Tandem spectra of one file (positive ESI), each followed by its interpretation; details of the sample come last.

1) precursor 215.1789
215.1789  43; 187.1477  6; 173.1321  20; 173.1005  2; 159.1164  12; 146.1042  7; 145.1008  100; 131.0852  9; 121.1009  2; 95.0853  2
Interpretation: The ion is C16H23+. Eluted at 543 s.
Peak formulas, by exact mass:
  131.0852 C10H11+ loss of C6H12
  145.1008 C11H13+ loss of C5H10
  159.1164 C12H15+ loss of C4H8
  173.1321 C13H17+ loss of C3H6
  187.1477 C14H19+ loss of C2H4
  215.1789 precursor

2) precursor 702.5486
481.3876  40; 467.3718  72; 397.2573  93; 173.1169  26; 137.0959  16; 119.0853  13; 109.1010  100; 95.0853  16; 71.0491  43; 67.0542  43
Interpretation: C39H76NO9+; most likely C39H72O9 as [M+NH4]+. No structure assigned. Eluted at 613 s.
Peak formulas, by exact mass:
  67.0542 C5H7+
  71.0491 C4H7O+
  95.0853 C7H11+
  109.1010 C8H13+
  119.0853 C9H11+
  137.0959 C9H13O+
  173.1169 C9H17O3+
  467.3718 C28H51O5+
  481.3876 C29H53O5+

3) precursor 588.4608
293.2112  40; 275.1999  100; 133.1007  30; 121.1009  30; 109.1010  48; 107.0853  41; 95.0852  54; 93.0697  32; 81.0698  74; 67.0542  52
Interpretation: Best ion formula, uncertain: C36H62NO5+. Eluted at 592 s.
Peak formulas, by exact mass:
  67.0542 C5H7+
  81.0698 C6H9+
  93.0697 C7H9+
  95.0852 C7H11+
  107.0853 C8H11+
  109.1010 C8H13+
  133.1007 C10H13+
  275.1999 C18H27O2+
  293.2112 C18H29O3+

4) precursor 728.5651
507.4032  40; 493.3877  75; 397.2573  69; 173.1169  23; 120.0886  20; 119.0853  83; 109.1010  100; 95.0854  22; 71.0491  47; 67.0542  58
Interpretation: C41H78NO9+; most likely C41H74O9 as [M+NH4]+. No structure assigned. Eluted at 616 s.
Peak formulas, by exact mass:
  67.0542 C5H7+
  71.0491 C4H7O+
  95.0854 C7H11+
  109.1010 C8H13+
  119.0853 C9H11+
  173.1169 C9H17O3+
  397.2573 C22H37O6+
  493.3877 C30H53O5+
  507.4032 C31H55O5+

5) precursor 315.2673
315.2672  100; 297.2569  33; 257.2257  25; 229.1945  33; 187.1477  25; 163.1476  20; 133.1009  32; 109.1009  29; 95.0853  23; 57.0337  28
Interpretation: The ion is C22H35O+. Eluted at 557 s.
Chance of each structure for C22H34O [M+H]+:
  0.12 C=CC1(C)CC=C2C(CCC3C(C)(C(=O)CC)CCCC23C)C1
  0.88 something else
Peak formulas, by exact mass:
  57.0337 C3H5O+
  95.0853 C7H11+
  109.1009 C8H13+
  133.1009 C10H13+ loss of C12H22O
  163.1476 C12H19+ loss of C10H16O
  187.1477 C14H19+ loss of C8H16O
  229.1945 C17H25+ loss of C5H10O
  257.2257 C19H29+ loss of C3H6O
  297.2569 C22H33+ loss of H2O
  315.2672 precursor

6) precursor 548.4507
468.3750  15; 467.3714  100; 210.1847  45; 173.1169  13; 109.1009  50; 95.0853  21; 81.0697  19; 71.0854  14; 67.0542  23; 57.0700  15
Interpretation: The ion is C30H62NO7+. Eluted at 572 s.
Peak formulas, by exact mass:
  57.0700 C4H9+
  67.0542 C5H7+
  71.0854 C5H11+
  81.0697 C6H9+
  95.0853 C7H11+
  109.1009 C8H13+
  173.1169 C9H17O3+
  210.1847 C13H24NO+
  467.3714 C28H51O5+ loss of C2H11NO2

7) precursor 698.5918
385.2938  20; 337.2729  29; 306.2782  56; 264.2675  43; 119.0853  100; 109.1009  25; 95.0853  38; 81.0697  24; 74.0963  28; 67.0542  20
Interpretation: Formula C41H79NO7 ([M+H]+), rings plus double bonds: 3. No structure assigned. Eluted at 589 s.
Peak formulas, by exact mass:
  67.0542 C5H7+
  74.0963 C4H12N+
  81.0697 C6H9+
  95.0853 C7H11+
  109.1009 C8H13+
  119.0853 C9H11+
  264.2675 C18H34N+
  306.2782 C20H36NO+
  337.2729 C21H37O3+
  385.2938 C22H41O5+

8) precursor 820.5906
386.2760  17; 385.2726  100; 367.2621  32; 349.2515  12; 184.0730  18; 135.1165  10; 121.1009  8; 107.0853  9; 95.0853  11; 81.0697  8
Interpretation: C47H82NO10+; most likely C47H78O10 as [M+NH4]+. No structure assigned. Eluted at 550 s.
Peak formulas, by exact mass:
  81.0697 C6H9+
  95.0853 C7H11+
  107.0853 C8H11+
  135.1165 C10H15+
  184.0730 C9H12O4+•
  349.2515 C25H33O+
  367.2621 C25H35O2+
  385.2726 C25H37O3+

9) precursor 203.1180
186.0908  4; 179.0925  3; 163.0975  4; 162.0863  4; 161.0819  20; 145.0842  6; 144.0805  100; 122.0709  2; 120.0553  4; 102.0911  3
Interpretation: The ion is C12H15N2O+. Eluted at 703 s.
Peak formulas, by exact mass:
  144.0805 C10H10N+ loss of C2H5NO
  186.0908 C12H12NO+ loss of NH3

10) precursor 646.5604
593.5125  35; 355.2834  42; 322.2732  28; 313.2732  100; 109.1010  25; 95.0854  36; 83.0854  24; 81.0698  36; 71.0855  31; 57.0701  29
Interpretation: The ion is C37H76NO7+. Eluted at 606 s.
Peak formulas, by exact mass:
  57.0701 C4H9+
  71.0855 C5H11+
  81.0698 C6H9+
  83.0854 C6H11+
  95.0854 C7H11+
  109.1010 C8H13+
  313.2732 C19H37O3+
  322.2732 C20H36NO2+
  355.2834 C21H39O4+
  593.5125 C37H69O5+ loss of 2 H2O + NH3

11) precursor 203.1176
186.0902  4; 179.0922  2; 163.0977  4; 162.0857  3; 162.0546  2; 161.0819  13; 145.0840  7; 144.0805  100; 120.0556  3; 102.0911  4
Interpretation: The ion is C12H15N2O+. Eluted at 644 s.
Peak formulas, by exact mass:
  144.0805 C10H10N+ loss of C2H5NO
  186.0902 C12H12NO+ loss of NH3

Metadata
Species: Alternaria
Mass spectrometer: Q Exactive
Sample: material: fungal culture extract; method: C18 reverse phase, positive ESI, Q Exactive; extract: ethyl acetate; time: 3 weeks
Dataset: Chemical and Genetic Fungal Diversity
